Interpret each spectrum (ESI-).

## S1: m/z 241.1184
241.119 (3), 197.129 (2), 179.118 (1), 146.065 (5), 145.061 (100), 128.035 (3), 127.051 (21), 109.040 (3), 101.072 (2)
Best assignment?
Composition C11H17N2O4-; not identified further. Likely class: Carboxylic acids and derivatives. RT 5.4 min. Energy setting: 35.
Peak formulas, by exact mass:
- 127.051 C5H7N2O2-
- 145.061 C5H9N2O3- (C6H8O lost)
- 241.119 precursor

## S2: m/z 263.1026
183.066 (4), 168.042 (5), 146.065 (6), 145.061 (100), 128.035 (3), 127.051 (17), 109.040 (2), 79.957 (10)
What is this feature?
Composition C13H15N2O4-; not identified further. Likely class: Carboxylic acids and derivatives. RT 5.4 min. Energy setting: 35.
Peak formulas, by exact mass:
- 127.051 C5H7N2O2-
- 145.061 C5H9N2O3-
- 183.066 C9H11O4- (C4H4N2 lost)

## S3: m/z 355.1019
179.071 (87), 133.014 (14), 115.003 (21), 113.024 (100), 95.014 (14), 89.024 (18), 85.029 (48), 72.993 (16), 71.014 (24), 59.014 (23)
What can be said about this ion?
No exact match. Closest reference: 4-Methylumbelliferyl glucuronide, Cc1cc(=O)oc2cc(OC3OC(C(=O)O)C(O)C(O)C3O)ccc12 ([M-H]- 351.0722), shifted by +4.0313 (+H4). That gives C16H20O9 ([M-H]-). Most simply four more hydrogens, position undetermined. The link is tentative. RT 5.4 min. Energy setting: 35.
Peak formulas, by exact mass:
- 59.014 C2H3O2-
- 71.014 C3H3O2-
- 72.993 C2HO3-
- 85.029 C4H5O2-
- 89.024 C3H5O3-
- 95.014 C5H3O2-
- 113.024 C5H5O3-
- 115.003 C4H3O4-
- 179.071 C10H11O3-

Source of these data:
Mass spectrometer: Thermo Orbitrap Exploris 480
Run type: pooled QC
This injection: material: Urine; chromatography: Reversed phase; ACQUITY UPLC HSS C18 (100 x 2.1mm,1.8um); sample source: Solvent Mixture
Dataset: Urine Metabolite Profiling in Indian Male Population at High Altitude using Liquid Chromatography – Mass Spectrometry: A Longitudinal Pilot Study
